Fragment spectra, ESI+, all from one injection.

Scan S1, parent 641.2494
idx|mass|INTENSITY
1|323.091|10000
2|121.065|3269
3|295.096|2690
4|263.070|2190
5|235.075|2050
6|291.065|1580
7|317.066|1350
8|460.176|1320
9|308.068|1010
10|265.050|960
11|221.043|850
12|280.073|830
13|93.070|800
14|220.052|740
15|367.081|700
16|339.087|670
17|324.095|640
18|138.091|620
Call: Fragments: 323.091 C19H15O5+, 295.096 C18H15O4+, 263.070 C17H11O3+, 121.065 C8H9O+. C36H37N2O9+; most likely C36H36N2O9 as [M+H]+. No structure assigned. Estimated probability 0.99. Collision energy 27.5.

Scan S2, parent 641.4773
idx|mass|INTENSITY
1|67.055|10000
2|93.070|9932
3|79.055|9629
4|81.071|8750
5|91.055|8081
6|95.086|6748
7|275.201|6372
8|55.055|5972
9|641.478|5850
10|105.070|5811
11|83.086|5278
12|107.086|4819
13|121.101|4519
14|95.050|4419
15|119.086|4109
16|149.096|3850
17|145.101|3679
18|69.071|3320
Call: Ion formula C40H65O6+; adduct and structure open. Estimated probability 0.98. Collision energy 27.5.

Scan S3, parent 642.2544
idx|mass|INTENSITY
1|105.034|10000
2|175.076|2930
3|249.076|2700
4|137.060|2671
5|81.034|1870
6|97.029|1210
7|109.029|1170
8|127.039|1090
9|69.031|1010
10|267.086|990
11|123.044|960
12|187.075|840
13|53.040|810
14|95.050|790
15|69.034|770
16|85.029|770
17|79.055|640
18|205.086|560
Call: C33H40NO12+; most likely C33H36O12 as [M+NH4]+. No structure assigned. Likely class: Lignan glycosides. Estimated probability 0.99. Collision energy 27.5.
Candidates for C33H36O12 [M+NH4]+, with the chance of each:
  COc1cc(C2OCC3C(c4ccc(OC5OC(COC(=O)c6ccccc6)C(O)C(O)C5O)c(OC)c4)OCC23)ccc1O (in silico) 0.18
  not listed 0.82

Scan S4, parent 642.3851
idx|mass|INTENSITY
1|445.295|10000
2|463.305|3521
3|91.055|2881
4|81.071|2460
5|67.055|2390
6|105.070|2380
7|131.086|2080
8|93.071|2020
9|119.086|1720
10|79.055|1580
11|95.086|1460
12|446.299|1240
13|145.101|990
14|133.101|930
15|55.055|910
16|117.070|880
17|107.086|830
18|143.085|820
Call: C33H56NO11+; most likely C33H52O11 as [M+NH4]+. No structure assigned. Estimated probability 0.93. Collision energy 27.5.

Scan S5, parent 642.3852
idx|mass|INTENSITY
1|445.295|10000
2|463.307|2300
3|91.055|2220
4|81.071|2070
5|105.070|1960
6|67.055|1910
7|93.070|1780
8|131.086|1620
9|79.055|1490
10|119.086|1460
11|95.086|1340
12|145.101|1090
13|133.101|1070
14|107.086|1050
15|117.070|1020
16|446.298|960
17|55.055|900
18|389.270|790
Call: C33H56NO11+; most likely C33H52O11 as [M+NH4]+. No structure assigned. Estimated probability 0.93. Collision energy 27.5.

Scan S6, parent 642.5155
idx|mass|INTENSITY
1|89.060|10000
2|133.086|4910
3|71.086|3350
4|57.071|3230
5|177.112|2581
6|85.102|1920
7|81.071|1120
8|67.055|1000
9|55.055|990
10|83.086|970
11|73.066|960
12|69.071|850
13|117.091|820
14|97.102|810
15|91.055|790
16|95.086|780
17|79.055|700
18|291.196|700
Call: Main product ions: 133.086 C6H13O3+, 89.060 C4H9O2+, 71.086 C5H11+, 57.071 C4H9+. C33H72NO10+; most likely C33H68O10 as [M+NH4]+. No structure assigned. Estimated probability 0.94. Collision energy 27.5.
Candidates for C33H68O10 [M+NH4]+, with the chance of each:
  CCCCCCCCCCCCCCCOCCOCCOCCOCCOCCOCCOCCOCCOCCO 0.30
  not listed 0.70

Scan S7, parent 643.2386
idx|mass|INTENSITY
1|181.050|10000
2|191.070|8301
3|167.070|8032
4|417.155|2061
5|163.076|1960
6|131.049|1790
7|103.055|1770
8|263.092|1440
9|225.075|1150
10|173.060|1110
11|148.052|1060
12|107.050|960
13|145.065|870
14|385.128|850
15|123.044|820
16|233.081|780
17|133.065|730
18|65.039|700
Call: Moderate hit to HDPP-syringaresinol, COc1cc(C(=O)C(CO)Oc2c(OC)cc(C3OCC4C(c5cc(OC)c(O)c(OC)c5)OCC34)cc2OC)cc(OC)c1O; C33H38O13 as [M+H]+. The formula is firmer than the structure. Collision energy 27.5.

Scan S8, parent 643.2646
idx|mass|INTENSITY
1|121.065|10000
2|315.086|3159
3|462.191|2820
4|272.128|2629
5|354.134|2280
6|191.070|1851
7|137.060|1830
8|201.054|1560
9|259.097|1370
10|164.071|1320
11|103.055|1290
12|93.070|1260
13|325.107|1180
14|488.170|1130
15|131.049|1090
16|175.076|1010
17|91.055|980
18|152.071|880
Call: C36H39N2O9+; most likely C36H38N2O9 as [M+H]+. No structure assigned. Estimated probability 0.97. Collision energy 27.5.

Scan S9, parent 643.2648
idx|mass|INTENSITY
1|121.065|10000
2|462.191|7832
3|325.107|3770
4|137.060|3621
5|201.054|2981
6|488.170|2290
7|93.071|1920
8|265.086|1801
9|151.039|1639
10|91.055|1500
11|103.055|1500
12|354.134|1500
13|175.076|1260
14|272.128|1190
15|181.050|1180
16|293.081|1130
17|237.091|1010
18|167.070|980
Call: C36H39N2O9+; most likely C36H38N2O9 as [M+H]+. No structure assigned. Estimated probability 0.96. Collision energy 27.5.

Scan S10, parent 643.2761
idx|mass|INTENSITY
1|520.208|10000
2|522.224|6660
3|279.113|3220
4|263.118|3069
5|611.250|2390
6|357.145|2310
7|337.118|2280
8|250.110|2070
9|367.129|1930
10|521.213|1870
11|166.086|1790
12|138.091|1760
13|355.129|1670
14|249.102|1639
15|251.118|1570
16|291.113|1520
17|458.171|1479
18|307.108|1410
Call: Fragment formulas: 522.224 C28H32N3O7+, 520.208 C28H30N3O7+. C35H39N4O8+; most likely C35H38N4O8 as [M+H]+. No structure assigned. Likely class: Tetrapyrroles and derivatives. Estimated probability 0.99. Collision energy 27.5.

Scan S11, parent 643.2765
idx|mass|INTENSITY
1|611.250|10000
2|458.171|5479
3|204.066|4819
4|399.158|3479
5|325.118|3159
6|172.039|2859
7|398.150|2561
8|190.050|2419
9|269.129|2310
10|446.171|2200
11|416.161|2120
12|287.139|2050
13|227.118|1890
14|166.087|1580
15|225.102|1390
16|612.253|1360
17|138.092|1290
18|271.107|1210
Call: Level 3: C35H38N4O8 | [M+H]+ | Ep-PxB-6 or isomer | C=CC1=C(C)C(=Cc2[nH]c(C3c4[nH]c(Cc5[nH]c(C=O)c(C)c5CCO)c(C)c4C(=O)C3C(=O)OC)c(CCC(=O)O)c2C)NC1=O. Collision energy 27.5.

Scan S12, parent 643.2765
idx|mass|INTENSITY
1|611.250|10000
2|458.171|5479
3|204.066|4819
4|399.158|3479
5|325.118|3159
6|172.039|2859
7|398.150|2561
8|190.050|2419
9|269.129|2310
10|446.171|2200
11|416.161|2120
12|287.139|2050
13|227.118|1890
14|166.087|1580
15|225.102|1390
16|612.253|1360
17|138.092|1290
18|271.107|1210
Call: Peaks explained: 611.250 C34H35N4O7+, 458.171 C26H24N3O5+, 325.118 C18H17N2O4+, 204.066 C11H10NO3+. [M+H]+ of C35H38N4O8. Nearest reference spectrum Ep-PxB-6, C=CC1=C(C)C(=Cc2[nH]c(C3c4[nH]c(Cc5[nH]c(C=O)c(C)c5CCO)c(C)c4C(=O)C3C(=O)OC)c(CCC(=O)O)c2C)NC1=O; the fit is partial, so an isomer is as likely. Collision energy 27.5.

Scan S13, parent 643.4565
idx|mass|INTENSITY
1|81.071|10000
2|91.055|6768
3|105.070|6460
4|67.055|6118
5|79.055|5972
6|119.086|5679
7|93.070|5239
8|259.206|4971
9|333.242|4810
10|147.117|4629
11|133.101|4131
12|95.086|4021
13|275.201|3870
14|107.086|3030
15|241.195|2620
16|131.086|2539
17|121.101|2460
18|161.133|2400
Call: Fragment formulas: 105.070 C8H9+, 91.055 C7H7+, 81.071 C6H9+. Ion formula C39H63O7+; adduct and structure open. Estimated probability 0.97. Collision energy 27.5.

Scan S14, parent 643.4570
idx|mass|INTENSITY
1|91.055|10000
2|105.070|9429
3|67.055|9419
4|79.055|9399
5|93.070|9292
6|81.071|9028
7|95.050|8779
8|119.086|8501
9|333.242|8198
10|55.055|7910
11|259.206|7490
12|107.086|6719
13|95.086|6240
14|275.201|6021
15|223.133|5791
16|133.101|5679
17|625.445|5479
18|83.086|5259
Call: Fragment formulas: 105.070 C8H9+, 91.055 C7H7+, 67.055 C5H7+. Ion formula C39H63O7+; adduct and structure open. Estimated probability 0.97. Collision energy 27.5.

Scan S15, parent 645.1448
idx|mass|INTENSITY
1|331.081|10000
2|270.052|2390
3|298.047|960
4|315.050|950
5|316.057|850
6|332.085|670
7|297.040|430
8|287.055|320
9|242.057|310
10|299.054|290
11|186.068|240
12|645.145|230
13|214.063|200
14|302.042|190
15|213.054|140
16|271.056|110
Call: Main product ions: 331.081 C17H15O7+, 315.050 C16H11O7+, 297.040 C16H9O6+. Ion formula C30H29O16+; adduct and structure open. Likely class: Flavonoids. Estimated probability 0.98. Collision energy 27.5.

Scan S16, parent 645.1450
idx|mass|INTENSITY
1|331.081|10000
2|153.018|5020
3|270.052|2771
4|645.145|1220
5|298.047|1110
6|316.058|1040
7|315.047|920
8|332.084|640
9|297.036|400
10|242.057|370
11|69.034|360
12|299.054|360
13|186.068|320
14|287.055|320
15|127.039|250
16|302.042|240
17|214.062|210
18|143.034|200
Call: Main product ions: 331.081 C17H15O7+, 153.018 C7H5O4+. Ion formula C30H29O16+; adduct and structure open. Likely class: Flavonoids. Estimated probability 0.98. Collision energy 27.5.

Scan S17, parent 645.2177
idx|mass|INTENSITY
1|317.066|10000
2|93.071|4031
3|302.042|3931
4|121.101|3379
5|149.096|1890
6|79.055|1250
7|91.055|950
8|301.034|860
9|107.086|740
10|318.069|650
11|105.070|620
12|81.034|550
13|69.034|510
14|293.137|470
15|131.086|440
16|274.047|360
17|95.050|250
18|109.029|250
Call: Fragment formulas: 317.066 C16H13O7+, 149.096 C10H13O+, 121.101 C9H13+, 93.071 C7H9+, 91.055 C7H7+, 79.055 C6H7+. Ion formula C32H37O14+; adduct and structure open. Likely class: Flavonoids. Estimated probability 0.90. Collision energy 27.5.

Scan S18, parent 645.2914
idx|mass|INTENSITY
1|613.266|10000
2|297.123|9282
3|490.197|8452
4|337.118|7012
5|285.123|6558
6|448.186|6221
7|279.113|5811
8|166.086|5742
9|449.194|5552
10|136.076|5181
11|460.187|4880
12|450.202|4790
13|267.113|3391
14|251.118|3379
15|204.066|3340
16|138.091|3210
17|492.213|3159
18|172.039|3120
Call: C35H41N4O8+; most likely C35H40N4O8 as [M+H]+. No structure assigned. Likely class: Tetrapyrroles and derivatives. Estimated probability 0.99. Collision energy 27.5.
Candidates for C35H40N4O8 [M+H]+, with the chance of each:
  C=CC1=C(C)C(Cc2[nH]c(C3c4[nH]c(Cc5[nH]c(C=O)c(C)c5CCO)c(C)c4C(=O)C3C(=O)OC)c(CCC(=O)O)c2C)NC1=O 0.43
  not listed 0.57

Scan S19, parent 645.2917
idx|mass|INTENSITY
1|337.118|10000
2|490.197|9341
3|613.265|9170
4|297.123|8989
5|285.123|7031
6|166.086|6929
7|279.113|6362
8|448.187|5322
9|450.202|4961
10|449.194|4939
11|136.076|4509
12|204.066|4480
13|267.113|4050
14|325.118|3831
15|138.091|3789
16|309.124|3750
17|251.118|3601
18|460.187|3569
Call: C35H41N4O8+; most likely C35H40N4O8 as [M+H]+. No structure assigned. Likely class: Tetrapyrroles and derivatives. Estimated probability 0.99. Collision energy 27.5.
Candidates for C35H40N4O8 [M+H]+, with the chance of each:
  C=CC1=C(C)C(Cc2[nH]c(C3c4[nH]c(Cc5[nH]c(C=O)c(C)c5CCO)c(C)c4C(=O)C3C(=O)OC)c(CCC(=O)O)c2C)NC1=O 0.43
  not listed 0.57

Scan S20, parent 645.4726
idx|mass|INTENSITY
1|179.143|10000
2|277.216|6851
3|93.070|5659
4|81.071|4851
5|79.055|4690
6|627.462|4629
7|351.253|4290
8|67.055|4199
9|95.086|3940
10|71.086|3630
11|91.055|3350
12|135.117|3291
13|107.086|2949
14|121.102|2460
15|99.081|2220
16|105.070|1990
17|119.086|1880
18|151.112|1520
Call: Fragment formulas: 277.216 C18H29O2+, 179.143 C12H19O+. C39H65O7+; most likely C39H64O7 as [M+H]+. No structure assigned. Estimated probability 0.81. Collision energy 27.5.

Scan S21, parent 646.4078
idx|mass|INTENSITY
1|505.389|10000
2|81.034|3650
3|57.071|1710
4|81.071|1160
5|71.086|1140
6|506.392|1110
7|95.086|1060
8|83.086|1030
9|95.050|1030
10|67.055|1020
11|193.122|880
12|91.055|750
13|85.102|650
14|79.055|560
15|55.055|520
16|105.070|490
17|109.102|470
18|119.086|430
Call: Assigned ions: 505.389 C31H53O5+, 81.034 C5H5O+, 57.071 C4H9+. Ion formula C33H61NO9P+; adduct and structure open. Estimated probability 0.98. Collision energy 27.5.

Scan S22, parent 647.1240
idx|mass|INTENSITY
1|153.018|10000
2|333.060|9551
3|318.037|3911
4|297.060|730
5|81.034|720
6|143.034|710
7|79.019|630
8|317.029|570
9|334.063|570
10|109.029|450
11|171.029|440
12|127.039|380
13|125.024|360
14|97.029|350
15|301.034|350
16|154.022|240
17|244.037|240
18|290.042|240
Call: Peaks explained: 333.060 C16H13O8+, 297.060 C13H13O8+, 153.018 C7H5O4+. Ion formula C29H27O17+; adduct and structure open. Likely class: Flavonoids. Estimated probability 1.00. Collision energy 27.5.

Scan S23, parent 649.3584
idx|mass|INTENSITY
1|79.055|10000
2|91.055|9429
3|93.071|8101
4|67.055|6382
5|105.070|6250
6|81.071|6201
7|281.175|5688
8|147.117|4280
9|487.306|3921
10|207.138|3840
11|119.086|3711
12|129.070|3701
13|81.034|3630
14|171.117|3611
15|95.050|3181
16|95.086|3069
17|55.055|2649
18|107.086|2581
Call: Ion formula C35H53O11+; adduct and structure open. Estimated probability 0.94. Collision energy 27.5.

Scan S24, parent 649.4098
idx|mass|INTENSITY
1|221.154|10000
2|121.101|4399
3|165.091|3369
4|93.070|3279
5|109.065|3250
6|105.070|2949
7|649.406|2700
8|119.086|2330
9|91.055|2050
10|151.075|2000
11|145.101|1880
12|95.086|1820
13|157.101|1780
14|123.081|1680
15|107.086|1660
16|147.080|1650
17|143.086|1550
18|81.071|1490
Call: Best formula C40H56O7 as [M+H]+; not identified further. Collision energy 27.5.

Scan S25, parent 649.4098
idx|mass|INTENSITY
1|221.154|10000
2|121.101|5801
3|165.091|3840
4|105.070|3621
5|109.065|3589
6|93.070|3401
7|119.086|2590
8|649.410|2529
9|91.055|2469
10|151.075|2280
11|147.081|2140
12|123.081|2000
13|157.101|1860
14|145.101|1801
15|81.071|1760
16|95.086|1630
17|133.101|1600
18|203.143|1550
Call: Formula C40H56O7 ([M+H]+), rings plus double bonds: 13. No structure assigned. Collision energy 27.5.

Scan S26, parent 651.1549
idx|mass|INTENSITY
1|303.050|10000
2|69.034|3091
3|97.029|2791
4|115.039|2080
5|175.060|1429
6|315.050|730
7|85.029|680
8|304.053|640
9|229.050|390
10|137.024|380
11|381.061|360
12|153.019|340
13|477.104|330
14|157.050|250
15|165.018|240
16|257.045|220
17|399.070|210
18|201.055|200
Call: C29H31O17+; most likely C29H30O17 as [M+H]+. No structure assigned. Estimated probability 0.96. Collision energy 27.5.

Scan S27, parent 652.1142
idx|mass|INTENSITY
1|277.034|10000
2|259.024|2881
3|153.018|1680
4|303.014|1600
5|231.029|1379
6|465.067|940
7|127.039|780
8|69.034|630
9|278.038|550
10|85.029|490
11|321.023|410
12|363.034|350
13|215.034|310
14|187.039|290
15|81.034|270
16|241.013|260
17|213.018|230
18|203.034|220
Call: C27H26NO18+; most likely C27H22O18 as [M+NH4]+. No structure assigned. Likely class: Tannins. Estimated probability 0.99. Collision energy 27.5.

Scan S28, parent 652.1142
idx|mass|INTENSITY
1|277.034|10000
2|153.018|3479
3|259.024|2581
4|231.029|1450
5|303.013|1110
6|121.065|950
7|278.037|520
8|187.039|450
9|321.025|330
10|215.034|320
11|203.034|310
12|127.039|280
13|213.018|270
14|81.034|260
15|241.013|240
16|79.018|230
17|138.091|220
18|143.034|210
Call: Peaks explained: 277.034 C13H9O7+, 153.018 C7H5O4+. C27H26NO18+; most likely C27H22O18 as [M+NH4]+. No structure assigned. Likely class: Tannins. Estimated probability 0.98. Collision energy 27.5.

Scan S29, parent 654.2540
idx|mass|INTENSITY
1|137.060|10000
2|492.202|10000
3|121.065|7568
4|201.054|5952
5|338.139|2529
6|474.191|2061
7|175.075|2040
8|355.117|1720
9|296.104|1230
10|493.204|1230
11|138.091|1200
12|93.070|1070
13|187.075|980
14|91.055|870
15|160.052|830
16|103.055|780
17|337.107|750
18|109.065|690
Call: Fragments: 492.202 C28H30NO7+, 137.060 C8H9O2+, 121.065 C8H9O+. C34H40NO12+; most likely C34H39NO12 as [M+H]+. No structure assigned. Estimated probability 0.93. Collision energy 27.5.

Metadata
Organism listed for the study: Persicaria chinensis
MS platform: Q Exactive
Study: Reference metabolome of Persicaria chinensis, several tissues, redundant spectra removed
